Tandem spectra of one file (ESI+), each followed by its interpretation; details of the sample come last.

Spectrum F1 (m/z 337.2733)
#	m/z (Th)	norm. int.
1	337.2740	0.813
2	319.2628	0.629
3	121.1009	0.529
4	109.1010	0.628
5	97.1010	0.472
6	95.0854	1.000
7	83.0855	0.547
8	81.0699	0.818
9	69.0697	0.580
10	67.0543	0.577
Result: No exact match. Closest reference: FA 18:2;O ([M+H-H2O]+ 279.2319), shifted by +58.0419 (+C3H6O). Ion formula C21H37O3+. Treat the relationship as a lead only. RT 10 s.
Fragment ions: m/z 67.0543 C5H7+; m/z 69.0697 C5H9+; m/z 81.0699 C6H9+; m/z 83.0855 C6H11+; m/z 95.0854 C7H11+; m/z 97.1010 C7H13+; m/z 109.1010 C8H13+; m/z 121.1009 C9H13+; m/z 319.2628 C21H35O2+ (H2O lost); m/z 337.2740 C21H37O3+ (precursor)

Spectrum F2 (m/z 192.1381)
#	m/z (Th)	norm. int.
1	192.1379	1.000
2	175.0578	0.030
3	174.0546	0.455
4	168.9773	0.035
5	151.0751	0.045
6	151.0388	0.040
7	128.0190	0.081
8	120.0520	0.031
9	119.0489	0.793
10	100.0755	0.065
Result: Composition C12H18NO+; not identified further. Likely class: Benzene and substituted derivatives. RT 279 s.
Fragment ions: m/z 100.0755 C5H10NO+ (C7H8 lost); m/z 119.0489 C8H7O+ (C4H11N lost); m/z 192.1379 C12H18NO+ (precursor)

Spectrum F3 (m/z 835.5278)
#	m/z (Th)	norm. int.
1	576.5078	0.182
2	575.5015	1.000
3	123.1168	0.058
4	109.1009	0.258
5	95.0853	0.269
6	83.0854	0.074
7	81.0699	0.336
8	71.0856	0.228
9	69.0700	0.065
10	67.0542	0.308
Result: [M+H]+ of PI 34:2, C43H79O13P. RT 409 s.
Fragment ions: m/z 67.0542 C5H7+; m/z 69.0700 C5H9+; m/z 71.0856 C5H11+; m/z 81.0699 C6H9+; m/z 83.0854 C6H11+; m/z 95.0853 C7H11+; m/z 109.1009 C8H13+; m/z 123.1168 C9H15+; m/z 575.5015 C37H67O4+

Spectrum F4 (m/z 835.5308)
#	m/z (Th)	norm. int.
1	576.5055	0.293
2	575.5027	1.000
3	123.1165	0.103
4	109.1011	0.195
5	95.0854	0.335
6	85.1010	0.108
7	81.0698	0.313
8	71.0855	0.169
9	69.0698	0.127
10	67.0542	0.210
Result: Ion C43H80O13P+, likely [M+H]+ of C43H79O13P; structure open. Likely class: Glycerophospholipids. RT 435 s.
Fragment ions: m/z 67.0542 C5H7+; m/z 69.0698 C5H9+; m/z 71.0855 C5H11+; m/z 81.0698 C6H9+; m/z 85.1010 C6H13+; m/z 95.0854 C7H11+; m/z 109.1011 C8H13+; m/z 123.1165 C9H15+; m/z 575.5027 C37H67O4+

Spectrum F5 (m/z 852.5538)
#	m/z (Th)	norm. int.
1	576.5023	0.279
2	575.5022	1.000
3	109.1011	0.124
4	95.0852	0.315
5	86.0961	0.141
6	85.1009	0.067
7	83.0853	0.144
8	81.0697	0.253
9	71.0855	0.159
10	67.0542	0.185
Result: Ion C43H83NO13P+, likely [M+NH4]+ of C43H79O13P; structure open. Likely class: Glycerophospholipids. RT 454 s.
Fragment ions: m/z 67.0542 C5H7+; m/z 71.0855 C5H11+; m/z 81.0697 C6H9+; m/z 83.0853 C6H11+; m/z 85.1009 C6H13+; m/z 95.0852 C7H11+; m/z 109.1011 C8H13+; m/z 575.5022 C37H67O4+

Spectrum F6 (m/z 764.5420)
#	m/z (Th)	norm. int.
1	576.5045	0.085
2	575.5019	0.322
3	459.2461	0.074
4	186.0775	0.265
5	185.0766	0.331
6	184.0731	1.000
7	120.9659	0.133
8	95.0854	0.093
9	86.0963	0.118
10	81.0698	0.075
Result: Composition C40H79NO10P+; not identified further. Likely class: Glycerophospholipids. Another ion of the same compound would help confirm this. RT 529 s.
Fragment ions: m/z 81.0698 C6H9+; m/z 95.0854 C7H11+; m/z 184.0731 C5H15NO4P+; m/z 575.5019 C37H67O4+

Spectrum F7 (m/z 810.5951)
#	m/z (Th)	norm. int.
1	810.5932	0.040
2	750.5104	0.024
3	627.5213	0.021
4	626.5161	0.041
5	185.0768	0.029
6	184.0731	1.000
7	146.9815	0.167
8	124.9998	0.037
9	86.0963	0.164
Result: Ion C46H85NO8P+, likely [M+H]+ of C46H84NO8P; structure open. Likely class: Glycerophospholipids. RT 546 s.
Fragment ions: m/z 86.0963 C5H12N+; m/z 184.0731 C5H15NO4P+; m/z 810.5932 C46H85NO8P+ (precursor)

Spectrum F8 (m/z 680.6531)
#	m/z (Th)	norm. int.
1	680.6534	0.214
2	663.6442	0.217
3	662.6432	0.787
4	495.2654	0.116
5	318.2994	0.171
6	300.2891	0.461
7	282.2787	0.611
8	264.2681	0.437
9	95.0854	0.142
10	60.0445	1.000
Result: Ion C43H86NO4+, likely [M+H]+ of C43H85NO4; structure open. RT 566 s.
Fragment ions: m/z 60.0445 C2H6NO+; m/z 95.0854 C7H11+; m/z 264.2681 C18H34N+; m/z 282.2787 C18H36NO+; m/z 300.2891 C18H38NO2+; m/z 318.2994 C18H40NO3+; m/z 662.6432 C43H84NO3+ (H2O lost); m/z 680.6534 C43H86NO4+ (precursor)

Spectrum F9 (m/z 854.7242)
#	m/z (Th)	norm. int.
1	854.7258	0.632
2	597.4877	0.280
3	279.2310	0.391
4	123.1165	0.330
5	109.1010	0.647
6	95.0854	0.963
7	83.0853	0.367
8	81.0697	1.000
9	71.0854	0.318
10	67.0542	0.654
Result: Best ion formula, uncertain: C54H96NO6+. RT 650 s.
Fragment ions: m/z 67.0542 C5H7+; m/z 71.0854 C5H11+; m/z 81.0697 C6H9+; m/z 83.0853 C6H11+; m/z 95.0854 C7H11+; m/z 109.1010 C8H13+; m/z 123.1165 C9H15+; m/z 279.2310 C18H31O2+; m/z 597.4877 C39H65O4+; m/z 854.7258 C54H96NO6+ (precursor)

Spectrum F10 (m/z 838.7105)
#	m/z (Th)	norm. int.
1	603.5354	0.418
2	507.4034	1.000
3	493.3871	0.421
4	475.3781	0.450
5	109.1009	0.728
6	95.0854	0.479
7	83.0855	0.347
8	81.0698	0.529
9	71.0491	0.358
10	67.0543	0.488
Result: Ion C50H96NO8+, likely [M+NH4]+ of C50H92O8; structure open. RT 716 s.
Structure candidates for C50H92O8 [M+NH4]+, most likely first: CCCCCCCCC=CCCCCCCCC(=O)OCC(COC(=O)CCCCCCCC(OC)OC)OC(=O)CCCCCCCC=CCCCCCCCC (in silico) 0.12; CCCCCCCCC=CCCCCCCCC(=O)OCC(COC(=O)CCCCCCCC=CCCCCCCCC)OC(=O)CCCCCCCC(OC)OC (in silico) 0.04; not listed 0.84
Fragment ions: m/z 67.0543 C5H7+; m/z 71.0491 C4H7O+; m/z 81.0698 C6H9+; m/z 83.0855 C6H11+; m/z 95.0854 C7H11+; m/z 109.1009 C8H13+; m/z 493.3871 C30H53O5+; m/z 507.4034 C31H55O5+; m/z 603.5354 C39H71O4+

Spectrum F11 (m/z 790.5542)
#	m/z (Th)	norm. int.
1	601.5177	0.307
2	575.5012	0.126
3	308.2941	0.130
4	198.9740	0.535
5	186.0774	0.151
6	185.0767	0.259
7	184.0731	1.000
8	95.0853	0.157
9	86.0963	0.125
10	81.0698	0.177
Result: Formula only (level 4): ion C42H81NO10P+; adduct uncertain. RT 722 s.
Fragment ions: m/z 81.0698 C6H9+; m/z 86.0963 C5H12N+; m/z 95.0853 C7H11+; m/z 184.0731 C5H15NO4P+; m/z 308.2941 C20H38NO+; m/z 575.5012 C37H67O4+; m/z 601.5177 C39H69O4+

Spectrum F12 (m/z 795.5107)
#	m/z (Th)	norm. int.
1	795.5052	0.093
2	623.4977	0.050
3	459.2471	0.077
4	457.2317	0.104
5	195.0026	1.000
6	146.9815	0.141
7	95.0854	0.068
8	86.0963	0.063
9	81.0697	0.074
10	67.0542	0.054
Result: Level 4: C42H77O10P | [M+Na]+. RT 723 s.
Fragment ions: m/z 67.0542 C5H7+; m/z 81.0697 C6H9+; m/z 95.0854 C7H11+; m/z 146.9815 C2H5NaO4P+; m/z 195.0026 C3H9NaO6P+; m/z 457.2317 C21H39NaO7P+; m/z 459.2471 C21H41NaO7P+; m/z 795.5052 C42H77NaO10P+ (precursor)

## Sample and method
MS platform: Q Exactive
Method: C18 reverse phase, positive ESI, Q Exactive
Extract: ethyl acetate
Run type: standard
Material: altertoxin II
Project: Chemical and Genetic Fungal Diversity
Tags: LCMS, ALTERNARIA
